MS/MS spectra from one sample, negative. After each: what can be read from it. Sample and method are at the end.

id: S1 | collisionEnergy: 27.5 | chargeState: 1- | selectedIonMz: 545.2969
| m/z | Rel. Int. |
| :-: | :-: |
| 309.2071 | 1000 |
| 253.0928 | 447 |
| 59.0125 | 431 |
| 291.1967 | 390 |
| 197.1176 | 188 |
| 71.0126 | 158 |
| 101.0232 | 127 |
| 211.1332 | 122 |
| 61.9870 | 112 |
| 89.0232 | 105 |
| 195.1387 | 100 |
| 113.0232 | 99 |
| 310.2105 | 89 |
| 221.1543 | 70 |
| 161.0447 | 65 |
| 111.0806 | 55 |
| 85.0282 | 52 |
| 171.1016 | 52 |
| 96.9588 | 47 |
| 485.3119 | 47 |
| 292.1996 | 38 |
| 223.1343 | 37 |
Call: Composition C27H45O11-; not identified further.
Annotated peaks: 111.0806 C7H11O-; 161.0447 C6H9O5-; 195.1387 C12H19O2-; 197.1176 C11H17O3-; 211.1332 C12H19O3-; 221.1543 C14H21O2-; 253.0928 C9H17O8-; 291.1967 C18H27O3-; 309.2071 C18H29O4-

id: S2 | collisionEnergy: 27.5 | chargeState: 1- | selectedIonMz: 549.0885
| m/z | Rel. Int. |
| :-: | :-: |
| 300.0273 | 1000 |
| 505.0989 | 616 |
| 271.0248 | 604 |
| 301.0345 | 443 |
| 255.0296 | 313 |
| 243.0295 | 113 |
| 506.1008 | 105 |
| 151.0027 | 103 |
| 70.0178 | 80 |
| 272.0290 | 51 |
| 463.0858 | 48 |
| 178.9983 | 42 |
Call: C24H21O15-; most likely C24H22O15 as [M-H]-. No structure assigned. Class: Flavonoids.
Annotated peaks: 243.0295 C13H7O5-; 300.0273 C15H8O7-•; 505.0989 C23H21O13- loss of CO2
Ranked candidates for C24H22O15 [M-H]-: 30% Quercetin 3-O-malonylglucoside, O=C(O)CC(=O)OCC1OC(Oc2c(-c3ccc(O)c(O)c3)oc3cc(O)cc(O)c3c2=O)C(O)C(O)C1O; 8% O=C(O)CC(=O)OC1C(Oc2c(-c3ccc(O)c(O)c3)oc3cc(O)cc(O)c3c2=O)OC(CO)C(O)C1O; 6% O=C(O)CC(=O)OC1C(O)C(CO)OC(Oc2c(-c3ccc(O)c(O)c3)oc3cc(O)cc(O)c3c2=O)C1O; 56% something else

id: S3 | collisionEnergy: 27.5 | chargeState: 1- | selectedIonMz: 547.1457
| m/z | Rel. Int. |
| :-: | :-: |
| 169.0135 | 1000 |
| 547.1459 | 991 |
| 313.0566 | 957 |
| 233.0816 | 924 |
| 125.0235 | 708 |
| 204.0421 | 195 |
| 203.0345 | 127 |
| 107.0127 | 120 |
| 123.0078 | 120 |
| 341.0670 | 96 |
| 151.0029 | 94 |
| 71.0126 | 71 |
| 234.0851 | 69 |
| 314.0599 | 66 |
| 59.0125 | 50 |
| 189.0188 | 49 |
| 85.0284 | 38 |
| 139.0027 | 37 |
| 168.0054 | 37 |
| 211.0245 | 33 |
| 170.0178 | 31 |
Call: Composition C26H27O13-; not identified further.
Annotated peaks: 169.0135 C7H5O5-; 203.0345 C11H7O4-; 204.0421 C11H8O4-•; 233.0816 C13H13O4-; 313.0566 C13H13O9-; 341.0670 C18H13O7-; 547.1459 C26H27O13- (precursor)

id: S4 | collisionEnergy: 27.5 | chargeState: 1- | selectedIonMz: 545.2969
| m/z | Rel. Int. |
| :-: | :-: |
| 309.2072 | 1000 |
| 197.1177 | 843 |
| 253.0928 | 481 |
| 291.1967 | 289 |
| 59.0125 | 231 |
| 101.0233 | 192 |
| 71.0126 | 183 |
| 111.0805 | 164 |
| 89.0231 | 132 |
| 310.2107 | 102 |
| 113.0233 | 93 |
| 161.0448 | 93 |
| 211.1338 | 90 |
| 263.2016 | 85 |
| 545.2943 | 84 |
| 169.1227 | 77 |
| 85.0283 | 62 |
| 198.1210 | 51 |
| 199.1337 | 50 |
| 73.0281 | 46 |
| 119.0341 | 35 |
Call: Composition C27H45O11-; not identified further.
Annotated peaks: 161.0448 C6H9O5-; 169.1227 C10H17O2-; 197.1177 C11H17O3-; 199.1337 C11H19O3-; 211.1338 C12H19O3-; 253.0928 C9H17O8-; 263.2016 C17H27O2-; 291.1967 C18H27O3-; 309.2072 C18H29O4-; 545.2943 C27H45O11- (precursor)

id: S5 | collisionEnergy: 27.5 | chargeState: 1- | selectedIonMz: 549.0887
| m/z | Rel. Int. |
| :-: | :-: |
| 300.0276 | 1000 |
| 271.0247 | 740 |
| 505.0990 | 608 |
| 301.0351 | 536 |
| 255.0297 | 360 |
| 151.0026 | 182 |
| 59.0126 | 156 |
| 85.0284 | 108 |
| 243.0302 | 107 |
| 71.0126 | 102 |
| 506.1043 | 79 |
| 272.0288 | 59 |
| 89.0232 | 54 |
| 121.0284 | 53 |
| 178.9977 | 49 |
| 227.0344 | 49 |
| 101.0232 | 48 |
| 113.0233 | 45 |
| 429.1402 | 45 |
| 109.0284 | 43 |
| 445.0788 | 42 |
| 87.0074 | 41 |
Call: C24H21O15-; most likely C24H22O15 as [M-H]-. No structure assigned. Class: Flavonoids.
Annotated peaks: 227.0344 C13H7O4-; 243.0302 C13H7O5-; 300.0276 C15H8O7-•; 301.0351 C15H9O7-; 445.0788 C21H17O11-; 505.0990 C23H21O13- loss of CO2
Ranked candidates for C24H22O15 [M-H]-: 30% Quercetin 3-O-malonylglucoside, O=C(O)CC(=O)OCC1OC(Oc2c(-c3ccc(O)c(O)c3)oc3cc(O)cc(O)c3c2=O)C(O)C(O)C1O; 8% O=C(O)CC(=O)OC1C(Oc2c(-c3ccc(O)c(O)c3)oc3cc(O)cc(O)c3c2=O)OC(CO)C(O)C1O; 6% O=C(O)CC(=O)OC1C(O)C(CO)OC(Oc2c(-c3ccc(O)c(O)c3)oc3cc(O)cc(O)c3c2=O)C1O; 56% something else

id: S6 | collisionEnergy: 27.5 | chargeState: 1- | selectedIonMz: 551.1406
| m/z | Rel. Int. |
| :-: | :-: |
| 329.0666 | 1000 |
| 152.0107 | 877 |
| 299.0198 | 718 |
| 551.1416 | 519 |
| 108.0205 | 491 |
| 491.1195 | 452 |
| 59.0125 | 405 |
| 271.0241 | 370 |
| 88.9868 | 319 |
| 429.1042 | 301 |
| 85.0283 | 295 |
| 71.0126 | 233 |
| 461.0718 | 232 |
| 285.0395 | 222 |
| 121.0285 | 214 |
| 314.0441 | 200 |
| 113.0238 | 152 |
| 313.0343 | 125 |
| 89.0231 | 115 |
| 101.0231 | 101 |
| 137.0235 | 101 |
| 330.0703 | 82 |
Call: Composition C25H27O14-; not identified further.
Annotated peaks: 113.0238 C5H5O3-; 152.0107 C7H4O4-•; 314.0441 C16H10O7-•; 329.0666 C17H13O7-; 429.1042 C18H21O12-; 461.0718 C21H17O12- loss of C4H10O2; 491.1195 C23H23O12- loss of C2H4O2; 551.1416 C25H27O14- (precursor)

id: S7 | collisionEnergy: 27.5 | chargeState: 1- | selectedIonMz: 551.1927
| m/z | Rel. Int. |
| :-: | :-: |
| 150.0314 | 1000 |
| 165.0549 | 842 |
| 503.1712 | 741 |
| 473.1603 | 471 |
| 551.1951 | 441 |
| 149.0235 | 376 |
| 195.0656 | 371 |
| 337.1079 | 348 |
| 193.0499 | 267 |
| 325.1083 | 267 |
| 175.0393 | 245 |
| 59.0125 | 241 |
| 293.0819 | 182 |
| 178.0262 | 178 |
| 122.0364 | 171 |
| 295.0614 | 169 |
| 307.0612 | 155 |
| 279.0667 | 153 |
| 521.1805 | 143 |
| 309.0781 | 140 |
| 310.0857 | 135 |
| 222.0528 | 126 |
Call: C30H31O10-; most likely C30H32O10 as [M-H]-. No structure assigned.
Annotated peaks: 149.0235 C8H5O3-; 150.0314 C8H6O3-•; 165.0549 C9H9O3-; 175.0393 C10H7O3-; 193.0499 C10H9O4-; 195.0656 C10H11O4-; 222.0528 C11H10O5-•; 279.0667 C17H11O4-; 293.0819 C18H13O4-; 295.0614 C17H11O5-; 307.0612 C18H11O5-; 310.0857 C18H14O5-•; 325.1083 C19H17O5-; 337.1079 C20H17O5-; 473.1603 C28H25O7- loss of C2H6O3; 503.1712 C29H27O8- loss of CH4O2; 521.1805 C29H29O9- loss of CH2O; 551.1951 C30H31O10- (precursor)

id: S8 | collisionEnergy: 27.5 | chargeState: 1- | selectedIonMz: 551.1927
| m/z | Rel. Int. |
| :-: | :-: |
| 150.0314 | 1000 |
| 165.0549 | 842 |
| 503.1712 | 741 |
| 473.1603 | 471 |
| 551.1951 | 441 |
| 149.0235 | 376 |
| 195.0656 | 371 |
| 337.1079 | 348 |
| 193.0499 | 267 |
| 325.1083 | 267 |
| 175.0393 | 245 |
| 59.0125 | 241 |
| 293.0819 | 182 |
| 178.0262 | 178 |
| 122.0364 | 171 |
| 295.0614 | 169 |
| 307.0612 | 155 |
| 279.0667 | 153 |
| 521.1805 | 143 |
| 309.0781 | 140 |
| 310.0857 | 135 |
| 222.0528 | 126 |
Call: C30H31O10-; most likely C30H32O10 as [M-H]-. No structure assigned.
Annotated peaks: 149.0235 C8H5O3-; 150.0314 C8H6O3-•; 165.0549 C9H9O3-; 175.0393 C10H7O3-; 193.0499 C10H9O4-; 195.0656 C10H11O4-; 222.0528 C11H10O5-•; 279.0667 C17H11O4-; 293.0819 C18H13O4-; 295.0614 C17H11O5-; 307.0612 C18H11O5-; 310.0857 C18H14O5-•; 325.1083 C19H17O5-; 337.1079 C20H17O5-; 473.1603 C28H25O7- loss of C2H6O3; 503.1712 C29H27O8- loss of CH4O2; 521.1805 C29H29O9- loss of CH2O; 551.1951 C30H31O10- (precursor)

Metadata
Source given for the study: Indigofera bungeana
Mass spectrometer: Q Exactive
Data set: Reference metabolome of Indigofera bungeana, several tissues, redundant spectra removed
